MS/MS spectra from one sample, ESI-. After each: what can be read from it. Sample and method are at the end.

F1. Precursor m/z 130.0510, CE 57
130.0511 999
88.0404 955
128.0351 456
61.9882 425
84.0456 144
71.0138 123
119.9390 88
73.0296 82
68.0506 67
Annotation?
The ion is C5H8NO3-. Class: Carboxylic acids and derivatives. RT = 485 s.
Peak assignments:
- 68.0506: C4H6N- (loss of CH2O3)
- 71.0138: C3H3O2- (loss of C2H5NO)
- 73.0296: C3H5O2- (loss of C2H3NO)
- 84.0456: C4H6NO- (loss of CH2O2)
- 88.0404: C3H6NO2- (loss of C2H2O)
- 130.0511: precursor

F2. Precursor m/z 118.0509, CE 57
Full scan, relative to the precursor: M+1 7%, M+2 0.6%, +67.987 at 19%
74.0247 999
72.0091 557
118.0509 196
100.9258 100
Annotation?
Best structure, with high confidence: threonine, CC(O)C(N)C(=O)O (C4H9NO3, [M-H]-). Class: Carboxylic acids and derivatives. RT = 493 s.
Ranked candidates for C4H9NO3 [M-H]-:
- threonine, CC(O)C(N)C(=O)O 93%
- something else 7%
Peak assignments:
- 72.0091: C2H2NO2- (loss of C2H6O)
- 74.0247: C2H4NO2- glycinate
- 118.0509: precursor

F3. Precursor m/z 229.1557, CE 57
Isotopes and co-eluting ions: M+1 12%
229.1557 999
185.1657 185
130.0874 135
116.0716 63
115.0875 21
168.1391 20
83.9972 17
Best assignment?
Ion C11H21N2O3-, likely [M-H]- of C11H22N2O3; structure open. Class: Carboxylic acids and derivatives. RT = 391 s.
Ranked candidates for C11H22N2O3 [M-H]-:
- Valylleucine, CC(C)CC(NC(=O)C(N)C(C)C)C(=O)O 24%
- ValylIsoleucine, CCC(C)C(NC(=O)C(N)C(C)C)C(=O)O 15%
- Leucylvaline, CC(C)CC(N)C(=O)NC(C(=O)O)C(C)C 3%
- something else 58%
Peak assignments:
- 115.0875: C5H11N2O-
- 116.0716: C5H10NO2-
- 130.0874: C6H12NO2- (loss of C5H9NO)
- 168.1391: C10H18NO- (loss of CH3NO2)
- 185.1657: C10H21N2O- (loss of CO2)
- 229.1557: precursor

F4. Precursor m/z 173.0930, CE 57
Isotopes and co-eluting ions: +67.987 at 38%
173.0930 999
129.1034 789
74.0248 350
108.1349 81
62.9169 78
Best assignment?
Ion C7H13N2O3-, likely [M-H]- of C7H14N2O3; structure open. Class: Carboxylic acids and derivatives. RT = 477 s.
Ranked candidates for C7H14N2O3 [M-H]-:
- CCN(C)CC(=O)NCC(=O)O (in silico) 6%
- CCC(NC)C(=O)NCC(=O)O (in silico) 4%
- 2-(5-aminopentanoylamino)acetic acid, NCCCCC(=O)NCC(=O)O (in silico) 4%
- something else 86%
Peak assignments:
- 74.0248: C2H4NO2- (loss of C5H9NO)
- 129.1034: C6H13N2O- (loss of CO2)
- 173.0930: precursor

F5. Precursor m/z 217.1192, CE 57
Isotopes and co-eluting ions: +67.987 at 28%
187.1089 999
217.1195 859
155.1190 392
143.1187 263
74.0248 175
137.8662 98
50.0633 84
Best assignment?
Ion C9H17N2O4-, likely [M-H]- of C9H18N2O4; structure open. Class: Carboxylic acids and derivatives. RT = 474 s.
Ranked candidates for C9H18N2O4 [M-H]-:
- Leu-Ser, CC(C)CC(N)C(=O)NC(CO)C(=O)O 16%
- isoleucylserine, CCC(C)C(N)C(=O)NC(CO)C(=O)O 11%
- something else 73%
Peak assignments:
- 74.0248: C2H4NO2-
- 143.1187: C7H15N2O- (loss of C2H2O3)
- 155.1190: C8H15N2O- (loss of CH2O3)
- 187.1089: C8H15N2O3- (loss of CH2O)
- 217.1195: precursor

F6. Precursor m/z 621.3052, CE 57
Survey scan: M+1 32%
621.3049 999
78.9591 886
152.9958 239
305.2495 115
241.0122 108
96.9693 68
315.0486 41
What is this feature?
lysophosphatidylinositol; LPI 20:3; C29H51O12P; [M-H]-. RT = 390 s.
Peak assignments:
- 78.9591: O3P-
- 96.9693: H2O4P-
- 152.9958: C3H6O5P-
- 241.0122: C6H10O8P-
- 305.2495: C20H33O2-
- 315.0486: C9H16O10P-
- 621.3049: precursor

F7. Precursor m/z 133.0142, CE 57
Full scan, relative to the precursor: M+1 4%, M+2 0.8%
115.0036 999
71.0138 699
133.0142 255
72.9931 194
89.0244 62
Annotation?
The ion is C4H5O5-. Class: Hydroxy acids and derivatives. RT = 493 s.
Peak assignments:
- 71.0138: C3H3O2- (loss of CH2O3)
- 72.9931: C2HO3- (loss of C2H4O2)
- 89.0244: C3H5O3- (loss of CO2)
- 115.0036: C4H3O4- (loss of H2O)
- 133.0142: precursor

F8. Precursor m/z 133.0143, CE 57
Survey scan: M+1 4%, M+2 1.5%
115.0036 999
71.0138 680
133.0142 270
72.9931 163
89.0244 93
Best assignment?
The ion is C4H5O5-. Class: Hydroxy acids and derivatives. RT = 484 s.
Peak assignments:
- 71.0138: C3H3O2- (loss of CH2O3)
- 72.9931: C2HO3- (loss of C2H4O2)
- 89.0244: C3H5O3- (loss of CO2)
- 115.0036: C4H3O4- (loss of H2O)
- 133.0142: precursor

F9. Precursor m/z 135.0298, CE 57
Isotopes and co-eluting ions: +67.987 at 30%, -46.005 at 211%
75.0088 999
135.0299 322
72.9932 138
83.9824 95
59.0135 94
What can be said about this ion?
The ion is C4H7O5-. Class: Organooxygen compounds. RT = 478 s.
Peak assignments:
- 59.0135: C2H3O2- (loss of C2H4O3)
- 72.9932: C2HO3- (loss of C2H6O2)
- 75.0088: C2H3O3- (loss of C2H4O2)
- 135.0299: precursor

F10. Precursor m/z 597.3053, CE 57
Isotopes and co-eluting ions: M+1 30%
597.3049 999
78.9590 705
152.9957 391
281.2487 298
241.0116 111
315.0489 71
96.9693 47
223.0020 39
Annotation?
lysophosphatidylinositol; LPI 18:1; C27H51O12P; [M-H]-. RT = 388 s.
Peak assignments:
- 78.9590: O3P-
- 96.9693: H2O4P-
- 152.9957: C3H6O5P-
- 223.0020: C6H8O7P-
- 241.0116: C6H10O8P-
- 281.2487: C18H33O2-
- 315.0489: C9H16O10P-
- 597.3049: precursor

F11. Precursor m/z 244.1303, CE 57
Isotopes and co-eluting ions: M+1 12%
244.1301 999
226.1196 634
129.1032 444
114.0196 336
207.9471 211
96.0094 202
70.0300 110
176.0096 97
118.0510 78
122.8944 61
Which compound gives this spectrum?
The ion is C10H18N3O4-. Class: Carboxylic acids and derivatives. RT = 494 s.
Peak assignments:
- 70.0300: C3H4NO-
- 96.0094: C4H2NO2-
- 114.0196: C4H4NO3-
- 118.0510: C4H8NO3-
- 129.1032: C6H13N2O-
- 226.1196: C10H16N3O3- (loss of H2O)
- 244.1301: precursor

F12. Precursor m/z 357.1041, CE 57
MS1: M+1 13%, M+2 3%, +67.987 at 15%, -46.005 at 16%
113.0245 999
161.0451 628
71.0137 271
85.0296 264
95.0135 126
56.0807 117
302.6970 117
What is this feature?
The ion is C12H21O12-. RT = 496 s.
Peak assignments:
- 71.0137: C3H3O2-
- 85.0296: C4H5O2-
- 95.0135: C5H3O2-
- 113.0245: C5H5O3-
- 161.0451: C6H9O5-

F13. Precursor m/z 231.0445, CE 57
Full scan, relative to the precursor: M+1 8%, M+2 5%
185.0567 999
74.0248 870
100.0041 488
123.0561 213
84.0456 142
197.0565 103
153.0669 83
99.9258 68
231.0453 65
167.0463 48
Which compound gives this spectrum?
Ion C8H11N2O4S-, likely [M-H]- of C8H12N2O4S; structure open. Class: Carboxylic acids and derivatives. RT = 391 s.
Peak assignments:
- 74.0248: C2H4NO2-
- 84.0456: C4H6NO-
- 100.0041: C3H2NO3-
- 123.0561: C6H7N2O-
- 153.0669: C7H9N2O2- (loss of CH2O2S)
- 167.0463: C7H7N2O3- (loss of CH4OS)
- 185.0567: C7H9N2O4- (loss of CH2S)
- 197.0565: C8H9N2O4- (loss of H2S)
- 231.0453: precursor

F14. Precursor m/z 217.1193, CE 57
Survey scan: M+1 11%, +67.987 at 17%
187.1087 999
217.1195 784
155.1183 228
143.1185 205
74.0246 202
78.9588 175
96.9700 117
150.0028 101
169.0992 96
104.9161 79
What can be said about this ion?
Ion C9H17N2O4-, likely [M-H]- of C9H18N2O4; structure open. Class: Carboxylic acids and derivatives. RT = 480 s.
Ranked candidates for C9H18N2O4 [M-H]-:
- Leu-Ser, CC(C)CC(N)C(=O)NC(CO)C(=O)O 16%
- isoleucylserine, CCC(C)C(N)C(=O)NC(CO)C(=O)O 11%
- something else 73%
Peak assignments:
- 74.0246: C2H4NO2-
- 143.1185: C7H15N2O- (loss of C2H2O3)
- 155.1183: C8H15N2O- (loss of CH2O3)
- 169.0992: C8H13N2O2- (loss of CH4O2)
- 187.1087: C8H15N2O3- (loss of CH2O)
- 217.1195: precursor

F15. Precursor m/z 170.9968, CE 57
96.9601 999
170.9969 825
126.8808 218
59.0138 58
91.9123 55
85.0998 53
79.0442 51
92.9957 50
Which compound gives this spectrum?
The ion is C3H7O6S-. Class: Organic sulfuric acids and derivatives. RT = 392 s.
Peak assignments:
- 59.0138: C2H3O2-
- 96.9601: HO4S- (loss of C3H6O2)
- 170.9969: precursor

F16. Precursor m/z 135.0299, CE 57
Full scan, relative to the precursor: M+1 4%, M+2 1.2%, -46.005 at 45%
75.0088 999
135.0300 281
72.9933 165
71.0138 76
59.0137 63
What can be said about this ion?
Putatively Threonic acid (C4H8O5, [M-H]-): C(O)(CO)C(O)C(=O)O. (Organooxygen compounds). RT = 495 s.
Peak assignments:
- 59.0137: C2H3O2- acetate or sugar cross-ring ion
- 71.0138: C3H3O2- (loss of CH2O2 + H2O)
- 72.9933: C2HO3- (loss of C2H6O2)
- 75.0088: C2H3O3- (loss of C2H4O2)
- 135.0300: precursor

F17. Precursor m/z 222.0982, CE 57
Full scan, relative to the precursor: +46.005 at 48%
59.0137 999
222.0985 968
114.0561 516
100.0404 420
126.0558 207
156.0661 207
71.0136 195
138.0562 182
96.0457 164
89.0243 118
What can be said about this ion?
Ion C8H16NO6-, likely [M-H]- of C8H17NO6; structure open. Class: Organooxygen compounds. RT = 458 s.
Ranked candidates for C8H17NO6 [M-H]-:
- N-(1,3,4,5,6-pentahydroxyhexan-2-yl)acetamide, CC(=O)NC(CO)C(O)C(O)C(O)CO 41%
- N-[(2S,3R,4R,5R)-2,3,4,5,6-pentahydroxyhexyl]acetamide, CC(=O)NCC(O)C(O)C(O)C(O)CO 3%
- CC(=O)NC(CO)C(O)C(CO)OCO 3%
- something else 53%
Peak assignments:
- 59.0137: C2H3O2-
- 71.0136: C3H3O2-
- 89.0243: C3H5O3-
- 96.0457: C5H6NO-
- 100.0404: C4H6NO2-
- 114.0561: C5H8NO2-
- 126.0558: C6H8NO2- (loss of C2H8O4)
- 138.0562: C7H8NO2- (loss of CH8O4)
- 156.0661: C7H10NO3- (loss of CH6O3)
- 222.0985: precursor

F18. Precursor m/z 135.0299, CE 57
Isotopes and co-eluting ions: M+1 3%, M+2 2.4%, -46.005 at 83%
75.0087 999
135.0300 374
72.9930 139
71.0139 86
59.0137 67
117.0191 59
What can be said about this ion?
[M-H]-, C4H8O5, O=C(O)C(O)C(O)CO, Threonic acid [level 2]. Class: Organooxygen compounds. RT = 502 s.
Peak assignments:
- 59.0137: C2H3O2- acetate or sugar cross-ring ion
- 71.0139: C3H3O2- (loss of CH2O2 + H2O)
- 72.9930: C2HO3- (loss of C2H6O2)
- 75.0087: C2H3O3- (loss of C2H4O2)
- 117.0191: C4H5O4- (loss of H2O)
- 135.0300: precursor

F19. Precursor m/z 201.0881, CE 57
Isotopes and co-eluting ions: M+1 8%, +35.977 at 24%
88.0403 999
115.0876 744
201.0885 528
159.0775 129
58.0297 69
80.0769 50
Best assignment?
The ion is C8H13N2O4-. Class: Carboxylic acids and derivatives. RT = 392 s.
Peak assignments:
- 58.0297: C2H4NO-
- 88.0403: C3H6NO2-
- 115.0876: C5H11N2O- (loss of C3H2O3)
- 159.0775: C6H11N2O3- (loss of C2H2O)
- 201.0885: precursor

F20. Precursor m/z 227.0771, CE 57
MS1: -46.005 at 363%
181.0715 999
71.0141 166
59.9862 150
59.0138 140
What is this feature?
The ion is C7H15O8-. Class: Organooxygen compounds. RT = 465 s.
Peak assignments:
- 59.0138: C2H3O2-
- 71.0141: C3H3O2-
- 181.0715: C6H13O6- (loss of CH2O2)

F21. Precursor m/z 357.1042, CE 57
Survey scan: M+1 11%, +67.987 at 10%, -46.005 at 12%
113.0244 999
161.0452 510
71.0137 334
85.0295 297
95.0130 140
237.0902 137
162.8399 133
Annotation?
The ion is C12H21O12-. RT = 483 s.
Peak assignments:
- 71.0137: C3H3O2-
- 85.0295: C4H5O2-
- 95.0130: C5H3O2-
- 113.0244: C5H5O3-
- 161.0452: C6H9O5-

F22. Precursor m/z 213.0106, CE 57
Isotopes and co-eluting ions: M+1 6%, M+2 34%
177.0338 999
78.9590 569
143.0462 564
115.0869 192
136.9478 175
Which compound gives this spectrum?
[M+Cl]- of C5H10N2O3S: Cys-gly, NC(CS)C(=O)NCC(=O)O, or an isomer much like it. Class: Carboxylic acids and derivatives. RT = 499 s.
Ranked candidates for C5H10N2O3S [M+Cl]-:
- Cys-gly, NC(CS)C(=O)NCC(=O)O 92%
- something else 8%
Peak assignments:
- 78.9590: CClO2-
- 136.9478: C3H2ClO2S- (loss of C2H8N2O)
- 143.0462: C5H7N2O3- (loss of H3ClS)
- 177.0338: C5H9N2O3S- (loss of HCl)

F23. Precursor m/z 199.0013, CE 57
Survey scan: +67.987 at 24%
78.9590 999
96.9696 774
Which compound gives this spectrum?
Ion C4H8O7P-, likely [M-H]- of C4H9O7P; structure open. RT = 482 s.
Ranked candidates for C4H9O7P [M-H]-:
- Erythrose 4-phosphate, O=CC(O)C(O)COP(=O)(O)O 31%
- Erythrose-4-phosphate, O=C(CO)C(O)COP(=O)(O)O 10%
- something else 59%
Peak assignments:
- 78.9590: O3P-
- 96.9696: H2O4P-

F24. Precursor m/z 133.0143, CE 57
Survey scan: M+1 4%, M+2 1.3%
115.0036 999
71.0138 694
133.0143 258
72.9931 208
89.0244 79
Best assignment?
The ion is C4H5O5-. Class: Hydroxy acids and derivatives. RT = 489 s.
Peak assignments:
- 71.0138: C3H3O2- (loss of CH2O3)
- 72.9931: C2HO3- (loss of C2H4O2)
- 89.0244: C3H5O3- (loss of CO2)
- 115.0036: C4H3O4- (loss of H2O)
- 133.0143: precursor

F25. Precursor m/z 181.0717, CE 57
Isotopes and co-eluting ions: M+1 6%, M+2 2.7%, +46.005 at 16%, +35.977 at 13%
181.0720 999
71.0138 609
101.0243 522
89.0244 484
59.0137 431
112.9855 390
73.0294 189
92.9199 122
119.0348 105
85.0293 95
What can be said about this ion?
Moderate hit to Mannitol, C(O)C(O)C(O)C(O)C(O)CO; C6H14O6 as [M-H]-. The formula is firmer than the structure. Belongs to Organic oxygen compounds / Organooxygen compounds. RT = 484 s.
Peak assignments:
- 59.0137: C2H3O2-
- 71.0138: C3H3O2-
- 73.0294: C3H5O2-
- 85.0293: C4H5O2- (loss of C2H8O4)
- 89.0244: C3H5O3- (loss of C3H8O3)
- 101.0243: C4H5O3- (loss of C2H8O3)
- 119.0348: C4H7O4- (loss of C2H6O2)
- 181.0720: precursor

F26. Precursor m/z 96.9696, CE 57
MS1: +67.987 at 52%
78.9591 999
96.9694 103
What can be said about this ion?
The ion is H2O4P-. May be an in-source fragment. RT = 475 s.
Peak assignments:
- 78.9591: O3P- (loss of H2O)
- 96.9694: precursor

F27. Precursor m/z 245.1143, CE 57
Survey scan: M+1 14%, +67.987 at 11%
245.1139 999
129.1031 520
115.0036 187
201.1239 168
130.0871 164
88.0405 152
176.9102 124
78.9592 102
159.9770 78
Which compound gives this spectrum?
Ion C10H17N2O5-, likely [M-H]- of C10H18N2O5; structure open. Class: Carboxylic acids and derivatives. RT = 481 s.
Ranked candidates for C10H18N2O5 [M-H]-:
- Ile-Asp, CCC(C)C(N)C(=O)NC(CC(=O)O)C(=O)O 25%
- Leu-Asp, CC(C)CC(N)C(=O)NC(CC(=O)O)C(=O)O 19%
- something else 56%
Peak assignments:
- 88.0405: C3H6NO2-
- 115.0036: C4H3O4-
- 129.1031: C6H13N2O-
- 130.0871: C6H12NO2-
- 201.1239: C9H17N2O3- (loss of CO2)
- 245.1139: precursor

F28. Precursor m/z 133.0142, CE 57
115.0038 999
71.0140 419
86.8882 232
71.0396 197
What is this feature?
The ion is C4H5O5-. RT = 480 s.
Peak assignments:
- 71.0140: C3H3O2- (loss of CH2O3)
- 115.0038: C4H3O4- (loss of H2O)

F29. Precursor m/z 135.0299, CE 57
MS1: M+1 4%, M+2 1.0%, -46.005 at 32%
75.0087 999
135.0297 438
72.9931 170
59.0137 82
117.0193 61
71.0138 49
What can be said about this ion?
C4H8O5, seen as [M-H]-. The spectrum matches Threonic acid, O=C(O)C(O)C(O)CO (MSI level 2). Compound class: Organooxygen compounds. RT = 491 s.
Peak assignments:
- 59.0137: C2H3O2- acetate or sugar cross-ring ion
- 71.0138: C3H3O2- (loss of CH2O2 + H2O)
- 72.9931: C2HO3- (loss of C2H6O2)
- 75.0087: C2H3O3- (loss of C2H4O2)
- 117.0193: C4H5O4- (loss of H2O)
- 135.0297: precursor

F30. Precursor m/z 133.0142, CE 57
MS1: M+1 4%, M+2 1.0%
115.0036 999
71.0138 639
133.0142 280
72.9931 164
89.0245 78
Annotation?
[M-H]-, C4H6O5, O=C(O)CC(O)C(=O)O, Malic acid [level 2]. Class: Organic acids and derivatives / Hydroxy acids and derivatives. RT = 498 s.
Peak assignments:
- 71.0138: C3H3O2- (loss of CH2O3)
- 72.9931: C2HO3- (loss of C2H4O2)
- 89.0245: C3H5O3- (loss of CO2)
- 115.0036: C4H3O4- (loss of H2O)
- 133.0142: precursor

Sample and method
Species: Homo sapiens; Rickettsia parkeri
Acquired on: Thermo Q Exactive HF hybrid Orbitrap
Sample metadata: time: 4 days; treatment: Rickettsia parkeri infection; material: A549 cells; strain: A549; genotype: Rickettsia parkeri & human
Title: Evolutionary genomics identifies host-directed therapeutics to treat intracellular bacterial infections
